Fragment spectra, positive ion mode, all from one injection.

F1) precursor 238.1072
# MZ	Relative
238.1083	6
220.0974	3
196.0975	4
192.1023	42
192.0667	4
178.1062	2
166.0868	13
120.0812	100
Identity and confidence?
Composition C12H16NO4+; not identified further. Class: Carboxylic acids and derivatives. Retention 515 s.
Peaks:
- 238.1083 precursor
- 192.1023 C11H14NO2+ (CH2O2 lost)
- 166.0868 C9H12NO2+ (C3H4O2 lost)
- 120.0812 C8H10N+ (C4H6O4 lost)

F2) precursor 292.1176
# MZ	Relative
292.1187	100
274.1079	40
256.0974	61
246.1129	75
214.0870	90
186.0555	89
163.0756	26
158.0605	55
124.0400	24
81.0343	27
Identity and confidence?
Likely formula C15H17NO5 ([M+H]+, ion C15H18NO5+). Retention 518 s.
Peaks:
- 292.1187 precursor
- 274.1079 C15H16NO4+ (H2O lost)
- 256.0974 C15H14NO3+ (2 H2O lost)
- 246.1129 C14H16NO3+ (CH2O2 lost)
- 214.0870 C13H12NO2+ (C2H6O3 lost)
- 186.0555 C11H8NO2+ (C4H10O3 lost)
- 163.0756 C10H11O2+ (C5H7NO3 lost)
- 158.0605 C10H8NO+ (C5H10O4 lost)
- 124.0400 C6H6NO2+ (C9H12O3 lost)
- 81.0343 C5H5O+

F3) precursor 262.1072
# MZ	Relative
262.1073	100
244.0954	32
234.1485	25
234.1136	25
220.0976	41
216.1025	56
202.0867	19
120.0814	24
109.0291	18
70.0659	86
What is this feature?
Composition C14H16NO4+; not identified further. Retention 536 s.
Peaks:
- 262.1073 precursor
- 234.1136 C13H16NO3+ (CO lost)
- 220.0976 C12H14NO3+ (C2H2O lost)
- 216.1025 C13H14NO2+ (CH2O2 lost)
- 202.0867 C12H12NO2+ (C2H4O2 lost)
- 120.0814 C8H10N+ (C6H6O4 lost)
- 109.0291 C6H5O2+ (C8H11NO2 lost)
- 70.0659 C4H8N+ (C10H8O4 lost)

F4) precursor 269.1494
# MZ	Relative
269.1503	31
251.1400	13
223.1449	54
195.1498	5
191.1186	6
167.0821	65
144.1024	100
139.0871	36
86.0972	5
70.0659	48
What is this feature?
Likely formula C13H20N2O4 ([M+H]+, ion C13H21N2O4+). Class: Carboxylic acids and derivatives. Retention 531 s.
Peaks:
- 269.1503 precursor
- 251.1400 C13H19N2O3+ (H2O lost)
- 223.1449 C12H19N2O2+ (CH2O2 lost)
- 195.1498 C11H19N2O+ (C2H2O3 lost)
- 191.1186 C11H15N2O+ (C2H6O3 lost)
- 167.0821 C8H11N2O2+ (C5H10O2 lost)
- 144.1024 C7H14NO2+ (C6H7NO2 lost)
- 139.0871 C7H11N2O+ (C6H10O3 lost)
- 86.0972 C5H12N+ (C8H9NO4 lost)
- 70.0659 C4H8N+ (C9H13NO4 lost)

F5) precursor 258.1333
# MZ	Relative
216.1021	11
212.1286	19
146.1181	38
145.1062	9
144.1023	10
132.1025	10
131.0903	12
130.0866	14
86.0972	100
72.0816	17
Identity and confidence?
Likely formula C12H19NO5 ([M+H]+, ion C12H20NO5+). Class: Carboxylic acids and derivatives. Retention 523 s.
Peaks:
- 212.1286 C11H18NO3+ (CH2O2 lost)
- 146.1181 C7H16NO2+ (C5H4O3 lost)
- 144.1023 C7H14NO2+ (C5H6O3 lost)
- 132.1025 C6H14NO2+ (C6H6O3 lost)
- 130.0866 C6H12NO2+ (C6H8O3 lost)
- 86.0972 C5H12N+ (C7H8O5 lost)
- 72.0816 C4H10N+ (C8H10O5 lost)

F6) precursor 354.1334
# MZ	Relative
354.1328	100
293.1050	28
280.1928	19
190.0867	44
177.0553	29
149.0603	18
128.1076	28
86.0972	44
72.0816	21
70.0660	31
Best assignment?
No annotation. Retention 514 s.

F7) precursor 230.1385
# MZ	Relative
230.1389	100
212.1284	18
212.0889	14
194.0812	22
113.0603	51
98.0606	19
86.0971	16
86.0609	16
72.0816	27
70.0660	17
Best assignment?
Likely formula C11H19NO4 ([M+H]+, ion C11H20NO4+). Class: Carboxylic acids and derivatives. Retention 510 s.
Peaks:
- 230.1389 precursor
- 212.1284 C11H18NO3+ (H2O lost)
- 113.0603 C6H9O2+ (C5H11NO2 lost)
- 98.0606 C5H8NO+ (C6H12O3 lost)
- 86.0971 C5H12N+ (C6H8O4 lost)
- 86.0609 C4H8NO+ (C7H12O3 lost)
- 72.0816 C4H10N+ (C7H10O4 lost)
- 70.0660 C4H8N+ (C7H12O4 lost)

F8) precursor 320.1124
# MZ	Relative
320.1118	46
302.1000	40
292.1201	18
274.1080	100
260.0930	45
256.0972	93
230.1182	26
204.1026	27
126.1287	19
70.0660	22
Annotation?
Likely formula C16H17NO6 ([M+H]+, ion C16H18NO6+). Retention 527 s.
Peaks:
- 320.1118 precursor
- 292.1201 C15H18NO5+ (CO lost)
- 274.1080 C15H16NO4+ (CH2O2 lost)
- 260.0930 C14H14NO4+ (C2H4O2 lost)
- 256.0972 C15H14NO3+ (CH2O2 + H2O lost)
- 230.1182 C14H16NO2+ (C2H2O4 lost)
- 204.1026 C12H14NO2+ (C4H4O4 lost)
- 70.0660 C4H8N+

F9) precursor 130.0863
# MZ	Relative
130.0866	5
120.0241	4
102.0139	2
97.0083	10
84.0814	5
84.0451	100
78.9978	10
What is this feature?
Composition C6H12NO2+; not identified further. Retention 539 s.
Peaks:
- 130.0866 precursor
- 84.0814 C5H10N+ (CH2O2 lost)
- 84.0451 C4H6NO+ (C2H6O lost)

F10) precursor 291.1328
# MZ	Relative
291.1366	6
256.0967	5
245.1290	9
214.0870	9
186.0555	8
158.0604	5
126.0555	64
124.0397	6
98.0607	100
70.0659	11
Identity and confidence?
Likely formula C15H18N2O4 ([M+H]+, ion C15H19N2O4+). Class: Carboxylic acids and derivatives. Retention 528 s.
Chance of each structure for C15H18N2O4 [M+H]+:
- O=CN1CCCC1C(=O)NC(Cc1ccccc1)C(=O)O (in silico): 0.19
- O=C(CN1CCCC1=O)NC(Cc1ccccc1)C(=O)O: 0.14
- not listed: 0.67
Peaks:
- 291.1366 precursor
- 245.1290 C14H17N2O2+ (CH2O2 lost)
- 214.0870 C13H12NO2+ (C2H7NO2 lost)
- 186.0555 C11H8NO2+ (C4H11NO2 lost)
- 158.0604 C10H8NO+ (C5H11NO3 lost)
- 126.0555 C6H8NO2+ (C9H11NO2 lost)
- 124.0397 C6H6NO2+ (C9H13NO2 lost)
- 98.0607 C5H8NO+ (C10H11NO3 lost)
- 70.0659 C4H8N+

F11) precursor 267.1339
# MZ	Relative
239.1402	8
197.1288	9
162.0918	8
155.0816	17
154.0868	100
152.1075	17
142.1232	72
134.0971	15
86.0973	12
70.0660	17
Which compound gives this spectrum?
Composition C13H19N2O4+; not identified further. Retention 535 s.
Peaks:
- 239.1402 C12H19N2O3+ (CO lost)
- 197.1288 C10H17N2O2+ (C3H2O2 lost)
- 162.0918 C10H12NO+ (C3H7NO3 lost)
- 155.0816 C7H11N2O2+ (C6H8O2 lost)
- 154.0868 C8H12NO2+ (C5H7NO2 lost)
- 152.1075 C9H14NO+ (C4H5NO3 lost)
- 142.1232 C8H16NO+ (C5H3NO3 lost)
- 134.0971 C9H12N+ (C4H7NO4 lost)
- 86.0973 C5H12N+ (C8H7NO4 lost)
- 70.0660 C4H8N+ (C9H11NO4 lost)

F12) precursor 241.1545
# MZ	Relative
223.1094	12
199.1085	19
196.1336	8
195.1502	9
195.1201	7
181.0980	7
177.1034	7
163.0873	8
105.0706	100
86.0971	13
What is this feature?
Likely formula C12H20N2O3 ([M+H]+, ion C12H21N2O3+). Retention 538 s.
Peaks:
- 199.1085 C9H15N2O3+ (C3H6 lost)
- 196.1336 C11H18NO2+ (CH3NO lost)
- 195.1502 C11H19N2O+ (CH2O2 lost)
- 181.0980 C9H13N2O2+ (C3H8O lost)
- 177.1034 C10H13N2O+ (C2H8O2 lost)
- 163.0873 C9H11N2O+ (C3H10O2 lost)
- 105.0706 C8H9+ (C4H12N2O3 lost)
- 86.0971 C5H12N+ (C7H9NO3 lost)

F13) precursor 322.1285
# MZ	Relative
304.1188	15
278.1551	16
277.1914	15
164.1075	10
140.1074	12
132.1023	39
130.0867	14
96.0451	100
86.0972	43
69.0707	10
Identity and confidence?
Likely formula C16H19NO6 ([M+H]+, ion C16H20NO6+). Retention 513 s.
Peaks:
- 304.1188 C16H18NO5+ (H2O lost)
- 164.1075 C10H14NO+ (C6H6O5 lost)
- 140.1074 C8H14NO+ (C8H6O5 lost)
- 132.1023 C6H14NO2+ (C10H6O4 lost)
- 130.0867 C6H12NO2+ (C10H8O4 lost)
- 96.0451 C5H6NO+
- 86.0972 C5H12N+
- 69.0707 C5H9+

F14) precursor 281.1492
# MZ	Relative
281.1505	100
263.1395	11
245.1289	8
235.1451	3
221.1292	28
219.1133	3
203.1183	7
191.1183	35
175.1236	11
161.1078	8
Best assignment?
Composition C14H21N2O4+; not identified further. Retention 528 s.
Peaks:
- 281.1505 precursor
- 263.1395 C14H19N2O3+ (H2O lost)
- 245.1289 C14H17N2O2+ (2 H2O lost)
- 235.1451 C13H19N2O2+ (CH2O2 lost)
- 221.1292 C12H17N2O2+ (C2H4O2 lost)
- 219.1133 C12H15N2O2+ (C2H6O2 lost)
- 203.1183 C12H15N2O+ (C2H6O3 lost)
- 191.1183 C11H15N2O+ (C3H6O3 lost)
- 175.1236 C11H15N2+ (C3H6O4 lost)
- 161.1078 C10H13N2+ (C4H8O4 lost)

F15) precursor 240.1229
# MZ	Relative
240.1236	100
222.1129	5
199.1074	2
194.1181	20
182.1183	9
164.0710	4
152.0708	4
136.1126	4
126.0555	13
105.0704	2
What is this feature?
Composition C12H18NO4+; not identified further. Retention 538 s.
Peaks:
- 240.1236 precursor
- 222.1129 C12H16NO3+ (H2O lost)
- 194.1181 C11H16NO2+ (CH2O2 lost)
- 182.1183 C10H16NO2+ (C2H2O2 lost)
- 164.0710 C9H10NO2+ (C3H8O2 lost)
- 152.0708 C8H10NO2+ (C4H8O2 lost)
- 136.1126 C9H14N+ (C3H4O4 lost)
- 126.0555 C6H8NO2+ (C6H10O2 lost)
- 105.0704 C8H9+ (C4H9NO4 lost)

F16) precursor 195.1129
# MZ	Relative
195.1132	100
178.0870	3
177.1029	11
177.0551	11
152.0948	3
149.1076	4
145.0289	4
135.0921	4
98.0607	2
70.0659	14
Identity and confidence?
Composition C10H15N2O2+; not identified further. Retention 535 s.
Chance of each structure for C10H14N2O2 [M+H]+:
- O=C1C2CCCN2C(=O)C2CCCN12: 0.14
- Laccarin, CC(O)=C1C(O)=NC2C1=NCCC2C: 0.06
- not listed: 0.80
Peaks:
- 195.1132 precursor
- 178.0870 C10H12NO2+ (NH3 lost)
- 177.1029 C10H13N2O+ (H2O lost)
- 152.0948 C8H12N2O+•
- 149.1076 C9H13N2+ (CH2O2 lost)
- 135.0921 C8H11N2+ (C2H4O2 lost)
- 98.0607 C5H8NO+ (C5H7NO lost)
- 70.0659 C4H8N+ (C6H7NO2 lost)

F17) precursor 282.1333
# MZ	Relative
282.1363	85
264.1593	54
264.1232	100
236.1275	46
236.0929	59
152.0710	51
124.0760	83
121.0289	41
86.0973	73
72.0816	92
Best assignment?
Likely formula C14H19NO5 ([M+H]+, ion C14H20NO5+). Class: Carboxylic acids and derivatives. Retention 514 s.
Peaks:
- 282.1363 precursor
- 264.1232 C14H18NO4+ (H2O lost)
- 236.0929 C12H14NO4+ (C2H6O lost)
- 152.0710 C8H10NO2+ (C6H10O3 lost)
- 124.0760 C7H10NO+ (C7H10O4 lost)
- 121.0289 C7H5O2+ (C7H15NO3 lost)
- 86.0973 C5H12N+ (C9H8O5 lost)
- 72.0816 C4H10N+

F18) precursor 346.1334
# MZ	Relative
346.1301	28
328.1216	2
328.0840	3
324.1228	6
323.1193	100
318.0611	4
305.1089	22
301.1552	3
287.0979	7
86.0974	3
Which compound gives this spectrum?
No confident match or formula. Retention 526 s.

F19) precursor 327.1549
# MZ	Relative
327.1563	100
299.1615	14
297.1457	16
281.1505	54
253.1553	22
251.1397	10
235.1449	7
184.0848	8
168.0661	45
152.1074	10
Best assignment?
Likely formula C15H22N2O6 ([M+H]+, ion C15H23N2O6+). Class: Carboxylic acids and derivatives. Retention 519 s.
Peaks:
- 327.1563 precursor
- 299.1615 C14H23N2O5+ (CO lost)
- 297.1457 C14H21N2O5+ (CH2O lost)
- 281.1505 C14H21N2O4+ (CH2O2 lost)
- 253.1553 C13H21N2O3+ (C2H2O3 lost)
- 251.1397 C13H19N2O3+ (C2H4O3 lost)
- 235.1449 C13H19N2O2+ (C2H4O4 lost)
- 184.0848 C8H12N2O3+•
- 168.0661 C8H10NO3+ (C7H13NO3 lost)
- 152.1074 C9H14NO+ (C6H9NO5 lost)

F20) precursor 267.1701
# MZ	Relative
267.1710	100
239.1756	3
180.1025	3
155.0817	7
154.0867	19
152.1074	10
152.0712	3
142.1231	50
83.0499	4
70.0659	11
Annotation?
Composition C14H23N2O3+; not identified further. Class: Carboxylic acids and derivatives. Retention 530 s.
Peaks:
- 267.1710 precursor
- 239.1756 C13H23N2O2+ (CO lost)
- 180.1025 C10H14NO2+ (C4H9NO lost)
- 155.0817 C7H11N2O2+ (C7H12O lost)
- 154.0867 C8H12NO2+ (C6H11NO lost)
- 152.1074 C9H14NO+ (C5H9NO2 lost)
- 152.0712 C8H10NO2+ (C6H13NO lost)
- 142.1231 C8H16NO+ (C6H7NO2 lost)
- 83.0499 C5H7O+ (C9H16N2O2 lost)
- 70.0659 C4H8N+ (C10H15NO3 lost)

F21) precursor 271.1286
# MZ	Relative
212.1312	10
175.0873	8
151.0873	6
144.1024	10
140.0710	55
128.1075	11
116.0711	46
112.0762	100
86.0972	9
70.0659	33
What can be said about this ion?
Likely formula C12H18N2O5 ([M+H]+, ion C12H19N2O5+). Class: Carboxylic acids and derivatives. Retention 513 s.
Peaks:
- 175.0873 C10H11N2O+ (C2H8O4 lost)
- 151.0873 C8H11N2O+ (C4H8O4 lost)
- 144.1024 C7H14NO2+ (C5H5NO3 lost)
- 140.0710 C7H10NO2+ (C5H9NO3 lost)
- 128.1075 C7H14NO+ (C5H5NO4 lost)
- 116.0711 C5H10NO2+ (C7H9NO3 lost)
- 112.0762 C6H10NO+ (C6H9NO4 lost)
- 86.0972 C5H12N+ (C7H7NO5 lost)
- 70.0659 C4H8N+

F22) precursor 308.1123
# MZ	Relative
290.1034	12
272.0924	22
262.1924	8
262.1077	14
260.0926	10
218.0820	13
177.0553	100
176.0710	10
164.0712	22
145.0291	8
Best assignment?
Likely formula C15H17NO6 ([M+H]+, ion C15H18NO6+). Retention 510 s.
Peaks:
- 290.1034 C15H16NO5+ (H2O lost)
- 272.0924 C15H14NO4+ (2 H2O lost)
- 262.1077 C14H16NO4+ (CH2O2 lost)
- 260.0926 C14H14NO4+ (CH4O2 lost)
- 218.0820 C12H12NO3+ (C3H6O3 lost)
- 177.0553 C10H9O3+ (C5H9NO3 lost)
- 176.0710 C10H10NO2+ (C5H8O4 lost)
- 164.0712 C9H10NO2+ (C6H8O4 lost)
- 145.0291 C9H5O2+ (C6H13NO4 lost)

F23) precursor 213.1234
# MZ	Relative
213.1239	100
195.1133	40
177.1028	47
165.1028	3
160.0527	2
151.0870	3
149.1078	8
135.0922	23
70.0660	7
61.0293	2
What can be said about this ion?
Composition C10H17N2O3+; not identified further. Class: Diazines. Retention 530 s.
Peaks:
- 213.1239 precursor
- 195.1133 C10H15N2O2+ (H2O lost)
- 177.1028 C10H13N2O+ (2 H2O lost)
- 165.1028 C9H13N2O+ (CH4O2 lost)
- 151.0870 C8H11N2O+ (C2H6O2 lost)
- 149.1078 C9H13N2+ (CH2O2 + H2O lost)
- 135.0922 C8H11N2+ (C2H6O3 lost)
- 70.0660 C4H8N+ (C6H9NO3 lost)
- 61.0293 C2H5O2+ (C8H12N2O lost)

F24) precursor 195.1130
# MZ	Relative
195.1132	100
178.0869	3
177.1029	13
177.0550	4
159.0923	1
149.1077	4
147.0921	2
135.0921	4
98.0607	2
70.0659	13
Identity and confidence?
Composition C10H15N2O2+; not identified further. Retention 512 s.
Chance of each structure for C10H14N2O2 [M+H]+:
- O=C1C2CCCN2C(=O)C2CCCN12: 0.29
- Laccarin, CC(O)=C1C(O)=NC2C1=NCCC2C: 0.06
- not listed: 0.65
Peaks:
- 195.1132 precursor
- 178.0869 C10H12NO2+ (NH3 lost)
- 177.1029 C10H13N2O+ (H2O lost)
- 159.0923 C10H11N2+ (2 H2O lost)
- 149.1077 C9H13N2+ (CH2O2 lost)
- 147.0921 C9H11N2+ (CH4O2 lost)
- 135.0921 C8H11N2+ (C2H4O2 lost)
- 98.0607 C5H8NO+ (C5H7NO lost)
- 70.0659 C4H8N+ (C6H7NO2 lost)

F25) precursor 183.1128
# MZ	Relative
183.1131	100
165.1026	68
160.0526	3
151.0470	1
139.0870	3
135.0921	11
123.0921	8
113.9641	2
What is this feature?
Composition C9H15N2O2+; not identified further. Retention 525 s.
Peaks:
- 183.1131 precursor
- 165.1026 C9H13N2O+ (H2O lost)
- 139.0870 C7H11N2O+ (C2H4O lost)
- 135.0921 C8H11N2+ (CH4O2 lost)
- 123.0921 C7H11N2+ (C2H4O2 lost)

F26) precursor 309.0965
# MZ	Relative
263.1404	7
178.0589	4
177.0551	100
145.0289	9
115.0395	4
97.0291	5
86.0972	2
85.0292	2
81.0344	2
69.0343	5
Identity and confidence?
Composition C15H17O7+; not identified further. Retention 518 s.
Peaks:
- 177.0551 C10H9O3+ (C5H8O4 lost)
- 145.0289 C9H5O2+ (C6H12O5 lost)
- 97.0291 C5H5O2+
- 69.0343 C4H5O+

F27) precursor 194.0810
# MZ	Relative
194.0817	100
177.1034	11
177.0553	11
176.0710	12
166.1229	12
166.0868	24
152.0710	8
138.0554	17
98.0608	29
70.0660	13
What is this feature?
Composition C10H12NO3+; not identified further. Retention 536 s.
Peaks:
- 194.0817 precursor
- 177.0553 C10H9O3+ (NH3 lost)
- 176.0710 C10H10NO2+ (H2O lost)
- 166.0868 C9H12NO2+ (CO lost)
- 152.0710 C8H10NO2+ (C2H2O lost)
- 138.0554 C7H8NO2+ (C3H4O lost)
- 98.0608 C5H8NO+ (C5H4O2 lost)
- 70.0660 C4H8N+ (C6H4O3 lost)

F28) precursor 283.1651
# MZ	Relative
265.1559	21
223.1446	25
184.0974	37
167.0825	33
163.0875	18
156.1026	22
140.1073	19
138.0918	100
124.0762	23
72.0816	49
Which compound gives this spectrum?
Composition C14H23N2O4+; not identified further. Class: Carboxylic acids and derivatives. Retention 533 s.
Peaks:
- 265.1559 C14H21N2O3+ (H2O lost)
- 223.1446 C12H19N2O2+ (C2H4O2 lost)
- 184.0974 C9H14NO3+ (C5H9NO lost)
- 167.0825 C8H11N2O2+ (C6H12O2 lost)
- 163.0875 C9H11N2O+ (C5H12O3 lost)
- 156.1026 C8H14NO2+ (C6H9NO2 lost)
- 140.1073 C8H14NO+ (C6H9NO3 lost)
- 138.0918 C8H12NO+ (C6H11NO3 lost)
- 124.0762 C7H10NO+ (C7H13NO3 lost)
- 72.0816 C4H10N+

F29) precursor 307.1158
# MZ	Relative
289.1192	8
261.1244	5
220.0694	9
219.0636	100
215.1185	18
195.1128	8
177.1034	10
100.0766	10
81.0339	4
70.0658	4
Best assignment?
Not annotated. Retention 521 s.

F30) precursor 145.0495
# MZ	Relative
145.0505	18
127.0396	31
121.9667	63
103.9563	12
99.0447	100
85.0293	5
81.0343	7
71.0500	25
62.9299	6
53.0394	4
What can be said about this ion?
Composition C6H9O4+; not identified further. Retention 532 s.
Peaks:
- 145.0505 precursor
- 127.0396 C6H7O3+ (H2O lost)
- 99.0447 C5H7O2+ (CH2O2 lost)
- 85.0293 C4H5O2+ (C2H4O2 lost)
- 81.0343 C5H5O+ (CH2O2 + H2O lost)
- 71.0500 C4H7O+ (C2H2O3 lost)

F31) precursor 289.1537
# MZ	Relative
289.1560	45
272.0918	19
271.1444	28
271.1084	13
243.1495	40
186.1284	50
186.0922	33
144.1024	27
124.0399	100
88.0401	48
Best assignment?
Best ion formula, uncertain: C16H21N2O3+. Retention 530 s.
Peaks:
- 289.1560 precursor
- 271.1444 C16H19N2O2+ (H2O lost)
- 243.1495 C15H19N2O+ (CH2O2 lost)
- 186.1284 C13H16N+ (C3H5NO3 lost)
- 186.0922 C12H12NO+ (C4H9NO2 lost)
- 144.1024 C7H14NO2+ (C9H7NO lost)
- 124.0399 C6H6NO2+ (C10H15NO lost)
- 88.0401 C3H6NO2+

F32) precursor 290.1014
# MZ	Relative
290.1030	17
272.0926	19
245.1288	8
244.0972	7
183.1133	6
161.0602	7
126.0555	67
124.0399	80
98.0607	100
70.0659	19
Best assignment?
Best ion formula, uncertain: C15H16NO5+. Retention 531 s.
Peaks:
- 290.1030 precursor
- 272.0926 C15H14NO4+ (H2O lost)
- 244.0972 C14H14NO3+ (CH2O2 lost)
- 161.0602 C10H9O2+ (C5H7NO3 lost)
- 126.0555 C6H8NO2+ (C9H8O3 lost)
- 124.0399 C6H6NO2+ (C9H10O3 lost)
- 98.0607 C5H8NO+ (C10H8O4 lost)
- 70.0659 C4H8N+

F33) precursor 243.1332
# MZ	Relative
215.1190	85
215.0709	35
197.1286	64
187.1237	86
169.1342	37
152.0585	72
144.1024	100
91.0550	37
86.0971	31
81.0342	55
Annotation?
Likely formula C11H18N2O4 ([M+H]+, ion C11H19N2O4+). Retention 515 s.
Peaks:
- 197.1286 C10H17N2O2+ (CH2O2 lost)
- 169.1342 C9H17N2O+ (C2H2O3 lost)
- 152.0585 C7H8N2O2+•
- 144.1024 C7H14NO2+ (C4H5NO2 lost)
- 91.0550 C7H7+ (C4H12N2O4 lost)
- 86.0971 C5H12N+ (C6H7NO4 lost)
- 81.0342 C5H5O+ (C6H14N2O3 lost)

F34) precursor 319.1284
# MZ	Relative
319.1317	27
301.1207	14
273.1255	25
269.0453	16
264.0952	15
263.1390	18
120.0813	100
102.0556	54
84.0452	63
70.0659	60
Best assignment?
Likely formula C16H18N2O5 ([M+H]+, ion C16H19N2O5+). Class: Carboxylic acids and derivatives. Retention 514 s.
Peaks:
- 319.1317 precursor
- 301.1207 C16H17N2O4+ (H2O lost)
- 273.1255 C15H17N2O3+ (CH2O2 lost)
- 120.0813 C8H10N+ (C8H9NO5 lost)
- 102.0556 C4H8NO2+
- 84.0452 C4H6NO+
- 70.0659 C4H8N+

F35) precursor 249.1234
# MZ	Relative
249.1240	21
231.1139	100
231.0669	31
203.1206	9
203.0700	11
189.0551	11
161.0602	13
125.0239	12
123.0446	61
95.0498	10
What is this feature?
Composition C13H17N2O3+; not identified further. Retention 540 s.
Peaks:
- 249.1240 precursor
- 231.1139 C13H15N2O2+ (H2O lost)
- 189.0551 C11H9O3+ (C2H8N2 lost)
- 161.0602 C10H9O2+ (C3H8N2O lost)
- 125.0239 C6H5O3+ (C7H12N2 lost)
- 123.0446 C7H7O2+ (C6H10N2O lost)
- 95.0498 C6H7O+ (C7H10N2O2 lost)

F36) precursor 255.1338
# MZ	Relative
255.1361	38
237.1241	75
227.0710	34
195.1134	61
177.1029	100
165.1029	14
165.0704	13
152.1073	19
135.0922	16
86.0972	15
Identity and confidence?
Composition C12H19N2O4+; not identified further. Retention 518 s.
Peaks:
- 255.1361 precursor
- 237.1241 C12H17N2O3+ (H2O lost)
- 195.1134 C10H15N2O2+ (C2H4O2 lost)
- 177.1029 C10H13N2O+ (C2H6O3 lost)
- 165.1029 C9H13N2O+ (C3H6O3 lost)
- 152.1073 C9H14NO+ (C3H5NO3 lost)
- 135.0922 C8H11N2+ (C4H8O4 lost)
- 86.0972 C5H12N+ (C7H7NO4 lost)

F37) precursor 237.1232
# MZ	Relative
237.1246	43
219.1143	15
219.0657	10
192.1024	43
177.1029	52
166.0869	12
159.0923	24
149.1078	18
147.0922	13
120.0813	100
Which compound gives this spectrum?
Composition C12H17N2O3+; not identified further. Retention 531 s.
Peaks:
- 237.1246 precursor
- 219.1143 C12H15N2O2+ (H2O lost)
- 192.1024 C11H14NO2+ (CH3NO lost)
- 177.1029 C10H13N2O+ (C2H4O2 lost)
- 166.0869 C9H12NO2+ (C3H5NO lost)
- 159.0923 C10H11N2+ (C2H6O3 lost)
- 149.1078 C9H13N2+ (C3H4O3 lost)
- 147.0922 C9H11N2+ (C3H6O3 lost)
- 120.0813 C8H10N+ (C4H7NO3 lost)

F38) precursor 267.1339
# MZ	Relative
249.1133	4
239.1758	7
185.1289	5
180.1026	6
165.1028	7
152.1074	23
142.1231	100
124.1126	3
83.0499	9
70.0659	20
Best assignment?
Composition C13H19N2O4+; not identified further. Retention 512 s.
Peaks:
- 185.1289 C9H17N2O2+ (C4H2O2 lost)
- 180.1026 C10H14NO2+ (C3H5NO2 lost)
- 165.1028 C9H13N2O+ (C4H6O3 lost)
- 152.1074 C9H14NO+ (C4H5NO3 lost)
- 142.1231 C8H16NO+ (C5H3NO3 lost)
- 83.0499 C5H7O+ (C8H12N2O3 lost)
- 70.0659 C4H8N+ (C9H11NO4 lost)

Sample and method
Source given for the study: cereal vinegar sediment (food)
Mass spectrometer: Q Exactive HF-X
Method: positive mode, HSS T3, Q Exactive HF-X
Material: cereal vinegar sediment
Extract: 80% methanol
Title: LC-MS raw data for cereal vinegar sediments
